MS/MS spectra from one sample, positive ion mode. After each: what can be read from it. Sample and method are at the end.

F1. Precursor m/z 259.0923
<p m="72.081" h="3"/>;
<p m="84.044" h="5"/> [C4H6NO+];
<p m="84.081" h="13"/> [C5H10N+];
<p m="86.096" h="100"/> [C5H12N+];
<p m="102.055" h="2"/>;
<p m="129.102" h="5"/> [C6H13N2O+];
<p m="130.050" h="8"/> [C5H8NO3+];
<p m="147.077" h="4"/> [C5H11N2O3+];
<p m="147.113" h="2"/>;
<p m="148.061" h="23"/> [C5H10NO4+];
<p m="195.113" h="6"/>;
<p m="243.116" h="5"/>
Annotation: Composition C10H15N2O6+; not identified further. Likely class: Carboxylic acids and derivatives. RT 0.4 min.
Candidates, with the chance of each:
  Glu-glu, NC(CCC(=O)O)C(=O)NC(CCC(=O)O)C(=O)O as [M+H-H2O]+: 6%
  PyroGlu-Glu, O=C(O)CCC(NC(=O)C1CCC(=O)N1)C(=O)O as [M+H]+: 6%
  .gamma.-Glutamyl-L-glutamic Acid, NC(CCC(=O)NC(CCC(=O)O)C(=O)O)C(=O)O as [M+H-H2O]+: 3%
  other: 85%

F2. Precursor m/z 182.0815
<p m="70.065" h="4"/>;
<p m="72.937" h="7"/>;
<p m="84.081" h="8"/> [C5H10N+ (C4H2O3 lost)];
<p m="86.096" h="6"/>;
<p m="90.948" h="4"/>;
<p m="91.054" h="5"/> [C7H7+ (C2H5NO3 lost)];
<p m="97.076" h="10"/>;
<p m="113.964" h="73"/>;
<p m="119.049" h="28"/> [C8H7O+ (CH5NO2 lost)];
<p m="123.044" h="21"/> [C7H7O2+ (C2H5NO lost)];
<p m="131.974" h="21"/>;
<p m="136.076" h="100"/> [C8H10NO+ (CH2O2 lost)];
<p m="137.079" h="10"/>;
<p m="141.959" h="15"/>;
<p m="147.044" h="12"/> [C9H7O2+ (H2O + NH3 lost)];
<p m="159.969" h="11"/>;
<p m="165.055" h="23"/> [C9H9O3+ (NH3 lost)];
<p m="182.081" h="9"/> [C9H12NO3+ (precursor)]
Annotation: Composition C9H12NO3+; not identified further. Likely class: Carboxylic acids and derivatives. May be an in-source fragment. RT 0.5 min.

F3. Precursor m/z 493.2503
<p m="70.065" h="46"/> [C4H8N+];
<p m="72.081" h="19"/> [C4H10N+];
<p m="74.060" h="6"/> [C3H8NO+];
<p m="84.045" h="18"/> [C4H6NO+];
<p m="84.081" h="78"/> [C5H10N+];
<p m="86.060" h="8"/> [C4H8NO+];
<p m="86.096" h="44"/> [C5H12N+];
<p m="102.055" h="11"/> [C4H8NO2+];
<p m="110.071" h="13"/> [C5H8N3+];
<p m="120.081" h="7"/> [C8H10N+];
<p m="129.102" h="100"/> [C6H13N2O+];
<p m="130.050" h="41"/> [C5H8NO3+];
<p m="136.076" h="23"/> [C8H10NO+];
<p m="147.077" h="56"/> [C5H11N2O3+];
<p m="155.081" h="6"/> [C7H11N2O2+];
<p m="185.092" h="6"/> [C8H13N2O3+];
<p m="199.144" h="14"/> [C10H19N2O2+];
<p m="283.165" h="8"/> [C14H23N2O4+]
Annotation: Ion C20H37N4O10+, likely [2M+H]+ of C10H18N2O5; structure open. This ion alone may not settle the call. RT 0.7 min.

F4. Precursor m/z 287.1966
<p m="70.065" h="11"/> [C4H8N+];
<p m="72.081" h="12"/> [C4H10N+];
<p m="86.096" h="24"/> [C5H12N+];
<p m="90.977" h="7"/>;
<p m="100.112" h="5"/>;
<p m="120.081" h="6"/> [C8H10N+];
<p m="128.107" h="100"/> [C7H14NO+];
<p m="129.102" h="7"/> [C6H13N2O+];
<p m="129.110" h="6"/>;
<p m="132.102" h="6"/> [C6H14NO2+];
<p m="142.032" h="9"/>;
<p m="170.027" h="5"/>;
<p m="174.112" h="8"/> [C8H16NO3+];
<p m="241.098" h="4"/>;
<p m="241.191" h="5"/> [C13H25N2O2+ (CH2O2 lost)];
<p m="267.265" h="4"/>;
<p m="275.884" h="4"/>;
<p m="287.197" h="5"/> [C14H27N2O4+ (precursor)]
Annotation: Level 3: related to the [M+H]+ ion of Pro-ile, CCC(C)C(NC(=O)C1CCCN1)C(=O)O, with +C3H6O (+58.0419 Da). So [M+H]+ of C14H26N2O4. The link is tentative. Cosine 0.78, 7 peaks. RT 2.9 min.

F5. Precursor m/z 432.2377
<p m="69.034" h="7"/> [C4H5O+];
<p m="90.977" h="5"/>;
<p m="105.070" h="100"/> [C8H9+];
<p m="106.073" h="11"/>;
<p m="119.085" h="4"/>;
<p m="120.075" h="3"/>;
<p m="121.065" h="27"/> [C8H9O+];
<p m="122.068" h="3"/>;
<p m="130.027" h="3"/>;
<p m="147.066" h="3"/>;
<p m="181.929" h="3"/>;
<p m="330.759" h="3"/>;
<p m="403.311" h="3"/>
Annotation: Ion C24H34NO6+, likely [M+NH4]+ of C24H30O6; structure open. RT 4.4 min.

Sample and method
Sample origin: Campylobacter jejuni
Mass spectrometer: Q Exactive
Preparation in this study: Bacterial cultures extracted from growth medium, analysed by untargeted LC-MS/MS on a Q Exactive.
Material: bacterial culture
Time: 0 h
Strain: G000509875 | Campylobacter jejuni AS-84-79
Treatment: bile acids added
Title: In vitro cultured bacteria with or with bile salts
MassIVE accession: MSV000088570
